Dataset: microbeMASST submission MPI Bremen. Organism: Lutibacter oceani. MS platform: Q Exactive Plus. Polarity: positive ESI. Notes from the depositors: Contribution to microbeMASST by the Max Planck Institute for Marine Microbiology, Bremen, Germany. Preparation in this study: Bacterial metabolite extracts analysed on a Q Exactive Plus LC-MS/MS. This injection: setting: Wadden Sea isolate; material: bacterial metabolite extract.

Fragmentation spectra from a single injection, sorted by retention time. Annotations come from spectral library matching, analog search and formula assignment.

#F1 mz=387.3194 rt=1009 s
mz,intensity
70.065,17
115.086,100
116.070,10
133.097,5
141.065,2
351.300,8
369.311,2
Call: Composition C21H43N2O4+; not identified further.
Assigned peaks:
  351.300 C21H39N2O2+ (loss of 2 H2O)
  133.097 C5H13N2O2+
  116.070 C5H10NO2+
  115.086 C5H11N2O+
  70.065 C4H8N+

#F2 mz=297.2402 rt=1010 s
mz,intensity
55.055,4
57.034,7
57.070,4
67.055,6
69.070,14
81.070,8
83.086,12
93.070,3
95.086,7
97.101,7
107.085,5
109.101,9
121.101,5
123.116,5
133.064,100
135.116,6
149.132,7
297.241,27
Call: Composition C18H33O3+; not identified further.
Assigned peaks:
  297.241 precursor
  149.132 C11H17+
  135.116 C10H15+
  133.064 C9H9O+
  123.116 C9H15+
  121.101 C9H13+
  109.101 C8H13+
  107.085 C8H11+
  97.101 C7H13+
  95.086 C7H11+
  83.086 C6H11+
  81.070 C6H9+
  69.070 C5H9+
  67.055 C5H7+
  57.070 C4H9+
  57.034 C3H5O+
  55.055 C4H7+

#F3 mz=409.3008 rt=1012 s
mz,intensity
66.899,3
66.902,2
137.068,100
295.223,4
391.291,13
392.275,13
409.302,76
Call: C21H42N2NaO4+; most likely C21H42N2O4 as [M+Na]+. No structure assigned.
Assigned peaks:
  409.302 precursor
  392.275 C21H39NNaO4+ (loss of NH3)
  391.291 C21H40N2NaO3+ (loss of H2O)
  137.068 C5H10N2NaO+

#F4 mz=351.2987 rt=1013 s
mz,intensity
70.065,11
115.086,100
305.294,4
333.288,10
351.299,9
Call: Composition C21H39N2O2+; not identified further.
Assigned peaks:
  351.299 precursor
  333.288 C21H37N2O+ (loss of H2O)
  305.294 C20H37N2+ (loss of CH2O2)
  115.086 C5H11N2O+
  70.065 C4H8N+

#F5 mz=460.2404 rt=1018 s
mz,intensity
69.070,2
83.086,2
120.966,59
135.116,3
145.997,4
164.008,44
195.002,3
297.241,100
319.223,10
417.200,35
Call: Composition C20H40NNaO7P+; not identified further. Likely class: Glycerophospholipids.
Assigned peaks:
  417.200 C18H35NaO7P+ (loss of C2H5N)
  319.223 C18H32NaO3+
  297.241 C18H33O3+
  164.008 C2H8NNaO4P+

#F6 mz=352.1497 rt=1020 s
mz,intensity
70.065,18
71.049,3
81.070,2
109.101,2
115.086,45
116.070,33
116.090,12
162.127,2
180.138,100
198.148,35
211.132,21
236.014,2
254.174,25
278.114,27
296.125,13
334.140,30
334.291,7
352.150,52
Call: Composition C14H27NO7P+; not identified further. Another ion of the same compound would help confirm this.
Assigned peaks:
  352.150 precursor
  334.140 C14H25NO6P+ (loss of H2O)
  296.125 C11H23NO6P+ (loss of C3H4O)
  278.114 C11H21NO5P+ (loss of C3H6O2)
  254.174 C14H24NO3+ (loss of H3PO4)
  211.132 C12H19O3+
  198.148 C11H20NO2+
  180.138 C11H18NO+
  116.070 C5H10NO2+
  70.065 C4H8N+

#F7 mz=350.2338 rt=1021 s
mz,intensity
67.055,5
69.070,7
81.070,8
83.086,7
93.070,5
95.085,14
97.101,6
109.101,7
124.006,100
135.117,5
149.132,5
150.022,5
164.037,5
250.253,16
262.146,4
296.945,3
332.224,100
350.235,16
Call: C17H36NO4S+; most likely C17H35NO4S as [M+H]+. No structure assigned.
Assigned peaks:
  350.235 precursor
  332.224 C17H34NO3S+ (loss of H2O)
  250.253 C17H32N+ (loss of H4O4S)
  164.037 C5H10NO3S+
  150.022 C4H8NO3S+
  149.132 C11H17+
  135.117 C10H15+
  124.006 C2H6NO3S+
  109.101 C8H13+
  97.101 C7H13+
  95.085 C7H11+
  93.070 C7H9+
  83.086 C6H11+
  81.070 C6H9+
  69.070 C5H9+
  67.055 C5H7+

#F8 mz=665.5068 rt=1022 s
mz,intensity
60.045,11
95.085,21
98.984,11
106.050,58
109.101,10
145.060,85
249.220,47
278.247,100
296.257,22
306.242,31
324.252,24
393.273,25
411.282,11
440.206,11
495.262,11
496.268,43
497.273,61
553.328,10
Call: C38H69N2O7+; most likely C38H68N2O7 as [M+H]+. No structure assigned.
Ranked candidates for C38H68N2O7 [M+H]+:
  CCCCCCC=CCCCCCCCC(=O)OC(C=CCCCCCCC)CCCCCCC(=O)NCC(=O)NC(CO)C(=O)O, p=43%
  other, p=57%
Assigned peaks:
  393.273 C22H37N2O4+
  324.252 C19H34NO3+
  306.242 C19H32NO2+
  296.257 C18H34NO2+
  278.247 C18H32NO+
  249.220 C17H29O+
  145.060 C5H9N2O3+
  109.101 C8H13+
  106.050 C3H8NO3+
  95.085 C7H11+
  60.045 C2H6NO+

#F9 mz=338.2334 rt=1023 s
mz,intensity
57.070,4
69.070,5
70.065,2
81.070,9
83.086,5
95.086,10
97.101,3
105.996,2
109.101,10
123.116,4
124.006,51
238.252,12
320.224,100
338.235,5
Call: C16H36NO4S+; most likely C16H35NO4S as [M+H]+. No structure assigned.
Ranked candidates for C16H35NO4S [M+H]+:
  CCCCCCCCCCCCCC(O)C(N)CS(=O)(=O)O (in silico), p=14%
  CCCCCCCCCCCCC(O)CC(N)CS(=O)(=O)O (in silico), p=4%
  other, p=82%
Assigned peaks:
  338.235 precursor
  320.224 C16H34NO3S+ (loss of H2O)
  238.252 C16H32N+ (loss of H4O4S)
  124.006 C2H6NO3S+
  109.101 C8H13+
  95.086 C7H11+
  83.086 C6H11+
  81.070 C6H9+
  69.070 C5H9+
  57.070 C4H9+

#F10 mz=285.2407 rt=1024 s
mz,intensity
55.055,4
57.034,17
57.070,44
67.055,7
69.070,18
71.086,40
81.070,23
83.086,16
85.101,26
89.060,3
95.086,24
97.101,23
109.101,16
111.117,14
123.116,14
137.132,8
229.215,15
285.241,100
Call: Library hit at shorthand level: MG 14:0 | C17H34O4 | [M+H-H2O]+.
Assigned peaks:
  285.241 precursor
  229.215 C14H29O2+ (loss of C3H4O)
  137.132 C10H17+
  123.116 C9H15+
  111.117 C8H15+
  109.101 C8H13+
  97.101 C7H13+
  95.086 C7H11+
  85.101 C6H13+
  83.086 C6H11+
  81.070 C6H9+
  71.086 C5H11+
  69.070 C5H9+
  67.055 C5H7+
  57.070 C4H9+
  57.034 C3H5O+
  55.055 C4H7+

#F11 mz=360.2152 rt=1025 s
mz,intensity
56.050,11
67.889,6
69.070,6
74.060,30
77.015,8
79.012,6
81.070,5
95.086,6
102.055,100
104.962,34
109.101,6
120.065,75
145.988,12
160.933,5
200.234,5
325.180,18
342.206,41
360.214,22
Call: Composition C16H35NNaO4S+; not identified further. Another ion of the same compound would help confirm this.
Assigned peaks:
  360.214 precursor
  342.206 C16H33NNaO3S+ (loss of H2O)
  145.988 C2H5NNaO3S+
  120.065 C4H10NO3+
  109.101 C8H13+
  104.962 H2NaO3S+
  102.055 C4H8NO2+
  95.086 C7H11+
  81.070 C6H9+
  74.060 C3H8NO+
  69.070 C5H9+
  56.050 C3H6N+

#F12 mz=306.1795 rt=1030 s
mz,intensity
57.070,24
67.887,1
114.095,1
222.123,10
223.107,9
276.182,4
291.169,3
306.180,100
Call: C16H24N3O3+ fits the precursor and fragments; [M+H]+ of C16H23N3O3. Structure not assigned.
Assigned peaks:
  306.180 precursor
  223.107 C11H15N2O3+ (loss of C5H9N)
  222.123 C11H16N3O2+ (loss of C5H8O)
  57.070 C4H9+

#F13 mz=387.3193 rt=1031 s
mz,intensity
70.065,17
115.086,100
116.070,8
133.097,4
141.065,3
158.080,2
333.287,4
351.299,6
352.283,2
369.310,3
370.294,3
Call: Composition C21H43N2O4+; not identified further.
Assigned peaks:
  351.299 C21H39N2O2+ (loss of 2 H2O)
  133.097 C5H13N2O2+
  116.070 C5H10NO2+
  115.086 C5H11N2O+
  70.065 C4H8N+

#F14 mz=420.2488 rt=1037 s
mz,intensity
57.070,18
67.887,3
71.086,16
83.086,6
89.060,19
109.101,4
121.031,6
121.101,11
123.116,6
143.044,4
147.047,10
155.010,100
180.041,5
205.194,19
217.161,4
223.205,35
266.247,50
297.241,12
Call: Composition C22H39KNO4+; not identified further. Another ion of the same compound would help confirm this.
Assigned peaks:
  297.241 C18H33O3+
  266.247 C17H32NO+
  223.205 C15H27O+
  205.194 C15H25+
  180.041 C7H11KNO2+
  155.010 C5H8KO3+
  123.116 C9H15+
  121.101 C9H13+
  109.101 C8H13+
  83.086 C6H11+
  71.086 C5H11+
  57.070 C4H9+

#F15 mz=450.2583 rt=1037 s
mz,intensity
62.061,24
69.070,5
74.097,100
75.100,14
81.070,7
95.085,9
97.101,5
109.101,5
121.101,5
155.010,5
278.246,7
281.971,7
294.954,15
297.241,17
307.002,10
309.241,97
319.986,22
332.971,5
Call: lysophosphatidylethanolamine; LPE 16:2; C21H40NO7P; [M+H]+. The chain is known only by its carbons and double bonds.
Assigned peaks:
  309.241 C19H33O3+
  297.241 C18H33O3+
  155.010 C3H8O5P+
  121.101 C9H13+
  109.101 C8H13+
  97.101 C7H13+
  95.085 C7H11+
  81.070 C6H9+
  74.097 C4H12N+
  69.070 C5H9+
  62.061 C2H8NO+

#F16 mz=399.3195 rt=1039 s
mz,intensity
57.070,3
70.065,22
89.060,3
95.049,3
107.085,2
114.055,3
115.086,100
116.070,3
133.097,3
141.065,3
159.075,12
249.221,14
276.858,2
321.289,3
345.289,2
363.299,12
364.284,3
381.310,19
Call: C22H43N2O4+; most likely C22H42N2O4 as [M+H]+. No structure assigned.
Assigned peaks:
  381.310 C22H41N2O3+ (loss of H2O)
  363.299 C22H39N2O2+ (loss of 2 H2O)
  249.221 C17H29O+
  159.075 C6H11N2O3+
  115.086 C5H11N2O+
  70.065 C4H8N+

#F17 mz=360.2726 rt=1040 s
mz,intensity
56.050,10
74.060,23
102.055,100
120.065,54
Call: C19H38NO5+; most likely C19H37NO5 as [M+H]+. No structure assigned.
Ranked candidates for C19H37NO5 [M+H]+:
  CC(O)C(NC(=O)CCCCCCCCCCCCCCO)C(=O)O (in silico), p=14%
  CCCCCCC(O)CCCCCCCC(=O)NC(C(=O)O)C(C)O (in silico), p=5%
  other, p=81%
Assigned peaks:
  120.065 C4H10NO3+
  102.055 C4H8NO2+
  74.060 C3H8NO+
  56.050 C3H6N+

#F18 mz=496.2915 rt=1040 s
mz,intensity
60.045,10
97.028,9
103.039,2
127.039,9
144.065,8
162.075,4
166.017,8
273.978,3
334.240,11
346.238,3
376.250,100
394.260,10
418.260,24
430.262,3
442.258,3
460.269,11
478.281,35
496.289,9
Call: Formula C23H45NO8S ([M+H]+), rings plus double bonds: 2. No structure assigned.
Assigned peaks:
  496.289 precursor
  478.281 C23H44NO7S+ (loss of H2O)
  418.260 C21H40NO5S+ (loss of C2H6O3)
  376.250 C19H38NO4S+
  334.240 C17H36NO3S+
  166.017 C4H8NO4S+
  162.075 C6H12NO4+
  144.065 C6H10NO3+
  127.039 C6H7O3+
  97.028 C5H5O2+
  60.045 C2H6NO+

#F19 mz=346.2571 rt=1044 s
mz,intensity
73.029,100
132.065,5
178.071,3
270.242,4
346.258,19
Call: Composition C18H36NO5+; not identified further.
Assigned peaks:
  346.258 precursor
  270.242 C16H32NO2+ (loss of C2H4O3)
  132.065 C5H10NO3+
  73.029 C3H5O2+

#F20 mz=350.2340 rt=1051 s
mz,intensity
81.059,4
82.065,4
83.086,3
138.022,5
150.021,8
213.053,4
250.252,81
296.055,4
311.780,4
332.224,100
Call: C17H36NO4S+; most likely C17H35NO4S as [M+H]+. No structure assigned.
Assigned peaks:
  332.224 C17H34NO3S+ (loss of H2O)
  250.252 C17H32N+ (loss of H4O4S)
  150.021 C4H8NO3S+
  138.022 C3H8NO3S+
  82.065 C5H8N+

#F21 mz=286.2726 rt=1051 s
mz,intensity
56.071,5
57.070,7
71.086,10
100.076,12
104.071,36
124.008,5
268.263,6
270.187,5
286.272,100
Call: C17H36NO2+; most likely C17H35NO2 as [M+H]+. No structure assigned.
Ranked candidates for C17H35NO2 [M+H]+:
  4-oxido-4-tridecylmorpholin-4-ium, CCCCCCCCCCCCC[N+]1([O-])CCOCC1, p=10%
  other, p=90%
Assigned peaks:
  286.272 precursor
  268.263 C17H34NO+ (loss of H2O)
  104.071 C4H10NO2+
  100.076 C5H10NO+
  71.086 C5H11+
  57.070 C4H9+

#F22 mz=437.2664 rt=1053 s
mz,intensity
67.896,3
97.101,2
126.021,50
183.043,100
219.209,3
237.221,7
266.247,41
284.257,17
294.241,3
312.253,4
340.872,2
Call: C20H41N2O6S+; most likely C20H40N2O6S as [M+H]+. No structure assigned.
Ranked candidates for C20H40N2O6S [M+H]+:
  CCCCCCCCCCCCCC(O)CC(=O)NCC(=O)NCCS(=O)(=O)O (in silico), p=22%
  other, p=78%
Assigned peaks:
  284.257 C17H34NO2+
  266.247 C17H32NO+
  237.221 C16H29O+
  183.043 C4H11N2O4S+
  126.021 C2H8NO3S+

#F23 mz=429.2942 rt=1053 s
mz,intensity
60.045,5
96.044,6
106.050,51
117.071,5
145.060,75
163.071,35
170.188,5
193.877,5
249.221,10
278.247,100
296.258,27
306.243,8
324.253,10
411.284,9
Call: C22H41N2O6+; most likely C22H40N2O6 as [M+H]+. No structure assigned.
Assigned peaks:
  411.284 C22H39N2O5+ (loss of H2O)
  324.253 C19H34NO3+
  306.243 C19H32NO2+
  296.258 C18H34NO2+
  278.247 C18H32NO+
  249.221 C17H29O+
  163.071 C5H11N2O4+
  145.060 C5H9N2O3+
  106.050 C3H8NO3+
  96.044 C5H6NO+
  60.045 C2H6NO+

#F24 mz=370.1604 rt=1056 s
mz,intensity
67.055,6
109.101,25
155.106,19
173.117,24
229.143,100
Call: Composition C14H29NO8P+; not identified further.
Assigned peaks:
  229.143 C12H21O4+
  173.117 C9H17O3+
  155.106 C9H15O2+
  109.101 C8H13+
  67.055 C5H7+

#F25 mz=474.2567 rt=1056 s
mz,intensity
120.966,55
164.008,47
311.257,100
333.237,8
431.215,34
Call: C21H42NNaO7P+; most likely C21H42NO7P as [M+Na]+. No structure assigned.
Assigned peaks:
  431.215 C19H37NaO7P+ (loss of C2H5N)
  311.257 C19H35O3+
  164.008 C2H8NNaO4P+

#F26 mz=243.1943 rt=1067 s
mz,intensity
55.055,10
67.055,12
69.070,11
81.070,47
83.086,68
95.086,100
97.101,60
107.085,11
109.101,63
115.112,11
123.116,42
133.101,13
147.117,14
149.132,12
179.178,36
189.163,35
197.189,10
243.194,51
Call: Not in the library, but it fragments like 12-Hydroxy lauric acid (O=C(O)CCCCCCCCCCCO) offset by +26.0157 = +C2H2. Likely C14H26O3, observed as [M+H]+. The link is tentative.
Assigned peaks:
  243.194 precursor
  189.163 C14H21+ (loss of 3 H2O)
  149.132 C11H17+ (loss of C3H10O3)
  147.117 C11H15+ (loss of C3H12O3)
  133.101 C10H13+
  123.116 C9H15+
  109.101 C8H13+
  107.085 C8H11+
  97.101 C7H13+
  95.086 C7H11+
  83.086 C6H11+
  81.070 C6H9+
  69.070 C5H9+
  67.055 C5H7+
  55.055 C4H7+

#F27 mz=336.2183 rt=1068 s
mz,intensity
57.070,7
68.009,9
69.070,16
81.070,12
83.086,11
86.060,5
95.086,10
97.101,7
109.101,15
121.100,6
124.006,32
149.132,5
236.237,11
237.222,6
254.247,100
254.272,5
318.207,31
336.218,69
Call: Composition C16H34NO4S+; not identified further.
Assigned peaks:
  336.218 precursor
  254.247 C16H32NO+ (loss of H2O3S)
  237.222 C16H29O+ (loss of H5NO3S)
  236.237 C16H30N+ (loss of H4O4S)
  149.132 C11H17+
  124.006 C2H6NO3S+
  121.100 C9H13+
  109.101 C8H13+
  97.101 C7H13+
  95.086 C7H11+
  86.060 C4H8NO+
  83.086 C6H11+
  81.070 C6H9+
  69.070 C5H9+
  57.070 C4H9+

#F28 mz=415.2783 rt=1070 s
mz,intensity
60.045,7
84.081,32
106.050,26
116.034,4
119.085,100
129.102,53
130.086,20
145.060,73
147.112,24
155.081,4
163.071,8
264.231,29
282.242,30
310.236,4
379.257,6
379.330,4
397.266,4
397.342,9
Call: C21H39N2O6+; most likely C21H38N2O6 as [M+H]+. No structure assigned.
Ranked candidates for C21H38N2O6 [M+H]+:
  CCCCCCC=CCCCCCC(O)CC(=O)NCC(=O)NC(CO)C(=O)O (in silico), p=12%
  other, p=88%
Assigned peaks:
  379.257 C21H35N2O4+ (loss of 2 H2O)
  282.242 C17H32NO2+
  264.231 C17H30NO+
  163.071 C5H11N2O4+
  147.112 C6H15N2O2+
  145.060 C5H9N2O3+
  130.086 C6H12NO2+
  129.102 C6H13N2O+
  119.085 C9H11+
  116.034 C4H6NO3+
  106.050 C3H8NO3+
  84.081 C5H10N+
  60.045 C2H6NO+

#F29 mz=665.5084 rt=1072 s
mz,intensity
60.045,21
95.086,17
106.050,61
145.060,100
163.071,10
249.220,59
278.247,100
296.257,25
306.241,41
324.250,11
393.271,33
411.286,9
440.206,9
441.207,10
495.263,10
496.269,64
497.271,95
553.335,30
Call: C38H69N2O7+; most likely C38H68N2O7 as [M+H]+. No structure assigned.
Ranked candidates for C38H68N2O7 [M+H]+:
  CCCCCCC=CCCCCCCCC(=O)OC(C=CCCCCCCC)CCCCCCC(=O)NCC(=O)NC(CO)C(=O)O, p=43%
  other, p=57%
Assigned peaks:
  411.286 C22H39N2O5+
  296.257 C18H34NO2+
  278.247 C18H32NO+
  249.220 C17H29O+
  163.071 C5H11N2O4+
  145.060 C5H9N2O3+
  106.050 C3H8NO3+
  95.086 C7H11+
  60.045 C2H6NO+
